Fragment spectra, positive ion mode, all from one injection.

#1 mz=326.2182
85.028 8 C4H5O2+
111.117 62 C8H15+
129.127 100 C8H17O+ (loss of C6H15NO6)
147.138 16 C8H19O2+ (loss of C6H13NO5)
Call: Ion C14H32NO7+, likely [M+NH4]+ of C14H28O7; structure open. Class: Fatty Acyls. Confidence 0.99. Observed at 2.1 min.

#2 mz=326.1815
83.086 31 C6H11+
85.029 100 C4H5O2+
91.039 8 C3H7O3+
97.028 26 C5H5O2+
99.044 4 C5H7O2+
101.096 21 C6H13O+
109.028 6 C6H5O2+
111.117 5 C8H15+
127.039 35 C6H7O3+ (loss of C7H21NO5)
129.127 7 C8H17O+ (loss of C5H11NO7)
145.050 55 C6H9O4+ (loss of C7H19NO4)
147.102 6 C7H15O3+ (loss of C6H13NO5)
163.060 8 C6H11O5+ (loss of C7H17NO3)
Call: Ion C13H28NO8+, likely [M+NH4]+ of C13H24O8; structure open. Class: Fatty Acyls. Confidence 0.98. Observed at 2.1 min.

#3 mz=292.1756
79.055 9 C6H7+
81.070 5 C6H9+
82.065 3 C5H8N+
83.086 3 C6H11+
87.044 4 C4H7O2+
95.086 2 C7H11+ (loss of C6H15NO6)
97.101 5 C7H13+ (loss of C6H13NO6)
107.086 5 C8H11+ (loss of C5H15NO6)
109.101 4 C8H13+ (loss of C5H13NO6)
120.066 7 C4H10NO3+ (loss of C9H16O3)
124.113 8 C8H14N+ (loss of C5H12O6)
166.123 4 C10H16NO+ (loss of C3H10O5)
170.118 3 C9H16NO2+ (loss of C4H10O4)
184.133 15 C10H18NO2+ (loss of C3H8O4)
256.154 20 C13H22NO4+ (loss of 2 H2O)
274.165 39 C13H24NO5+ (loss of H2O)
292.175 100 C13H26NO6+ precursor
Call: The ion is C13H26NO6+. Confidence 0.99. Observed at 2.1 min.

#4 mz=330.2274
76.076 5 C3H10NO+
81.070 8 C6H9+
84.081 7 C5H10N+
115.039 6 C5H7O3+
116.107 100 C6H14NO+
123.117 24 C9H15+
134.081 8 C5H12NO3+ (loss of C12H20O2)
330.227 43 C17H32NO5+ precursor
Call: Ion C17H32NO5+, likely [M+H]+ of C17H31NO5; structure open. Class: Fatty Acyls. Confidence 0.96. Observed at 2.2 min.
Structure candidates for C17H31NO5 [M+H]+, most likely first: COCCN1C(C)(C)CC(OC(=O)CCCC(=O)O)CC1(C)C (in silico): 0.09 | COCCN1C(C)(C)CC(OC(=O)CCC(=O)OC)CC1(C)C (in silico): 0.06 | other: 0.85

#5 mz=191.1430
83.049 17 C5H7O+ (loss of C8H12)
91.054 4 C7H7+ (loss of C6H12O)
93.070 5 C7H9+ (loss of C6H10O)
95.086 4 C7H11+ (loss of C6H8O)
105.070 8 C8H9+ (loss of C5H10O)
107.086 85 C8H11+ (loss of C5H8O)
119.085 5 C9H11+ (loss of C4H8O)
121.101 18 C9H13+ (loss of C4H6O)
131.086 12 C10H11+ (loss of C3H8O)
133.101 17 C10H13+ (loss of C3H6O)
135.081 14 C9H11O+ (loss of C4H8)
145.101 9 C11H13+ (loss of C2H6O)
147.117 8 C11H15+ (loss of C2H4O)
149.096 6 C10H13O+ (loss of C3H6)
149.132 11 C11H17+ (loss of C2H2O)
158.109 6
173.133 27 C13H17+ (loss of H2O)
191.143 100 C13H19O+ precursor
Call: The ion is C13H19O+. Confidence 1.00. Observed at 2.2 min.

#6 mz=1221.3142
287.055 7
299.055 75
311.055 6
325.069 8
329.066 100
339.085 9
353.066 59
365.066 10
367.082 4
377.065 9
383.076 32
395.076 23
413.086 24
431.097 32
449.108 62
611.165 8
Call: No annotation. Observed at 2.2 min.

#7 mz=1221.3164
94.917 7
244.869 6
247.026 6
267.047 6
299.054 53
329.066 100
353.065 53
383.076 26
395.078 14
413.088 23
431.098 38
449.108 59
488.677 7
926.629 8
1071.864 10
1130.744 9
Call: No confident match or formula. Observed at 2.2 min.

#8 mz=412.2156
81.070 5 C6H9+
85.028 54 C4H5O2+
87.044 41 C4H7O2+
88.076 6
89.875 5
97.028 57 C5H5O2+
115.039 100 C5H7O3+
118.069 55
121.028 7 C7H5O2+
123.117 20 C9H15+
127.039 16 C6H7O3+
133.050 83 C5H9O4+
145.050 24 C6H9O4+
150.076 16 C5H12NO4+
198.025 60 C4H8NO8+
250.111 5
300.086 4
332.189 5
Call: The ion is C17H34NO10+. Class: Fatty Acyls. Confidence 1.00. Observed at 2.2 min.

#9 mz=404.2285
83.049 8 C5H7O+
105.070 13 C8H9+
107.086 91 C8H11+
119.085 11 C9H11+
121.101 15 C9H13+
123.081 8 C8H11O+
133.065 21 C9H9O+
133.101 31 C10H13+
137.096 24 C9H13O+
147.117 33 C11H15+
149.133 12 C11H17+
161.133 16 C12H17+
163.112 10 C11H15O+
171.117 12 C13H15+
189.127 60 C13H17O+
191.143 73 C13H19O+
207.138 100 C13H19O2+ (loss of C6H15NO6)
225.149 45 C13H21O3+ (loss of C6H13NO5)
Call: Ion C19H34NO8+, likely [M+NH4]+ of C19H30O8; structure open. Confidence 0.79. Observed at 2.2 min.

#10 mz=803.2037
133.029 17 C8H5O2+
145.029 4 C9H5O2+
161.023 27 C9H5O3+
177.055 14 C10H9O3+
193.050 100 C10H9O4+
299.056 39 C16H11O6+
325.070 4 C18H13O6+
329.066 52 C17H13O7+
337.092 9 C16H17O8+
353.066 26 C19H13O7+
377.064 5 C21H13O7+
383.076 14 C20H15O8+
395.076 11 C21H15O8+
431.095 14 C21H19O10+
449.112 16 C14H25O16+
Call: Ion C37H39O20+, likely [M+H]+ of C37H38O20; structure open. Class: Flavonoids. Confidence 0.98. Observed at 2.3 min.

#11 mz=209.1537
81.070 26 C6H9+ (loss of C7H12O2)
93.070 30 C7H9+ (loss of C6H12O2)
95.049 25 C6H7O+ (loss of C7H14O)
97.065 24 C6H9O+ (loss of C7H12O)
105.070 17 C8H9+ (loss of C5H12O2)
107.086 30 C8H11+ (loss of C5H10O2)
109.065 86 C7H9O+ (loss of C6H12O)
109.101 33 C8H13+ (loss of C5H8O2)
121.101 29 C9H13+ (loss of C4H8O2)
131.086 23 C10H11+ (loss of C3H10O2)
133.101 100 C10H13+ (loss of C3H8O2)
135.080 17 C9H11O+ (loss of C4H10O)
149.133 15 C11H17+ (loss of C2H4O2)
151.112 18 C10H15O+ (loss of C3H6O)
153.091 31 C9H13O2+ (loss of C4H8)
173.133 53 C13H17+ (loss of 2 H2O)
191.143 42 C13H19O+ (loss of H2O)
209.154 63 C13H21O2+ precursor
Call: The ion is C13H21O2+. Confidence 1.00. Observed at 2.4 min.

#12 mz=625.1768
85.029 5 C4H5O2+
301.070 6 C16H13O6+
313.070 82 C17H13O6+
325.071 5 C18H13O6+
328.058 4
339.087 10 C19H15O6+
343.082 100 C18H15O7+
353.102 12 C20H17O6+
367.082 51 C20H15O7+
379.081 12
391.082 9
397.092 26 C21H17O8+
409.092 19
427.103 23 C22H19O9+ (loss of C6H14O7)
445.113 21 C22H21O10+ (loss of C6H12O6)
463.124 20 C22H23O11+ (loss of C6H10O5)
Call: The ion is C28H33O16+. Class: Flavonoids. Confidence 1.00. Observed at 2.4 min.

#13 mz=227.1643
81.070 30 C6H9+ (loss of C7H14O3)
93.070 29 C7H9+ (loss of C6H14O3)
95.049 89 C6H7O+ (loss of C7H16O2)
95.086 39 C7H11+ (loss of C6H12O3)
99.044 42 C5H7O2+ (loss of C8H16O)
107.086 40 C8H11+ (loss of C5H12O3)
109.065 43 C7H9O+ (loss of C6H14O2)
109.101 34 C8H13+ (loss of C5H10O3)
121.101 44 C9H13+ (loss of C4H10O3)
133.101 86 C10H13+ (loss of C3H10O3)
147.117 39 C11H15+ (loss of C2H8O3)
149.133 35 C11H17+ (loss of C2H6O3)
151.112 40 C10H15O+ (loss of C3H8O2)
153.091 53 C9H13O2+ (loss of C4H10O)
173.133 48 C13H17+ (loss of 3 H2O)
191.143 40 C13H19O+ (loss of 2 H2O)
209.153 70 C13H21O2+ (loss of H2O)
227.164 100 C13H23O3+ precursor
Call: The ion is C13H23O3+. Confidence 1.00. Observed at 2.4 min.

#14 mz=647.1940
167.031 4 C6H8NaO4+
202.061 11 C10H11NaO3+•
271.042 4 C9H12NaO8+
399.142 6
427.700 4
561.194 24 C26H34NaO12+ (loss of C3H2O3)
603.206 92 C28H36NaO13+ (loss of CO2)
647.195 100 C29H36NaO15+ precursor
Call: Ion C29H36NaO15+, likely [M+Na]+ of C29H36O15; structure open. Confidence 0.92. Observed at 2.5 min.
Structure candidates for C29H36O15 [M+Na]+, most likely first: COc1cc(C=CCO)ccc1OC(CO)C(O)c1ccc(OC2OC(COC(=O)CC(=O)O)C(O)C(O)C2O)c(OC)c1 (in silico): 0.15 | other: 0.85

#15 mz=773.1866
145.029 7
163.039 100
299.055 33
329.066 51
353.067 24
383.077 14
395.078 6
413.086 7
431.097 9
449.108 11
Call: Unassigned. Observed at 2.5 min.

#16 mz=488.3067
85.029 8 C4H5O2+
117.091 100 C6H13O2+
175.133 32 C9H19O3+
193.143 9 C9H21O4+
309.227 82 C15H33O6+ (loss of C6H13NO5)
Call: Ion C21H46NO11+, likely [M+NH4]+ of C21H42O11; structure open. Confidence 0.98. Observed at 2.5 min.
Structure candidates for C21H42O11 [M+NH4]+, most likely first: CC(O)COC(C)COC(C)COC(C)COC(C)COC1OC(CO)C(O)C(O)C1O (in silico): 0.07 | CC(CO)OCC(C)OCC(C)OCC(C)OCC(C)OC1OC(CO)C(O)C(O)C1O (in silico): 0.06 | other: 0.87

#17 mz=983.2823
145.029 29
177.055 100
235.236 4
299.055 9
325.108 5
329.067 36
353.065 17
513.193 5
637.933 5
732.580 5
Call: Unassigned. Observed at 2.5 min.

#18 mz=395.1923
81.034 13 C5H5O+
85.029 86 C4H5O2+
87.008 40 C3H3O3+
97.029 37 C5H5O2+
99.044 13 C5H7O2+
105.018 83 C3H5O4+
109.028 27 C6H5O2+
111.117 79 C8H15+
127.039 75 C6H7O3+
129.128 100 C8H17O+
145.050 15 C6H9O4+
159.029 7 C6H7O5+
231.050 11
Call: Ion C17H31O10+, likely [M+H]+ of C17H30O10; structure open. Class: Fatty Acyls. Confidence 0.97. Observed at 2.5 min.

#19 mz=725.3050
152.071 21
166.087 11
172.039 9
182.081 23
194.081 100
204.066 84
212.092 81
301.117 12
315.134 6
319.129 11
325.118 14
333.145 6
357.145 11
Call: Unassigned. Observed at 2.6 min.

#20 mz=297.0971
107.049 100 C7H7O+ (loss of C7H10O6)
133.065 97 C9H9O+ (loss of C5H8O6)
147.081 9 C10H11O+ (loss of C4H6O6)
175.076 16 C11H11O2+ (loss of C3H6O5)
193.086 6 C11H13O3+ (loss of C3H4O4)
Call: Ion C14H17O7+, likely [M+H]+ of C14H16O7; structure open. Confidence 0.92. Observed at 2.6 min.
Structure candidates for C14H16O7 [M+H]+, most likely first: O=C(O)CC(=O)OC(CCc1ccc(O)cc1)CC(=O)O (in silico): 0.21 | other: 0.79

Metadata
Organism: Cucumis melo
MS platform: Q Exactive
Material: leaf 4
Treatment: Bacillus FZB42
Project: bacterized plants
Accession: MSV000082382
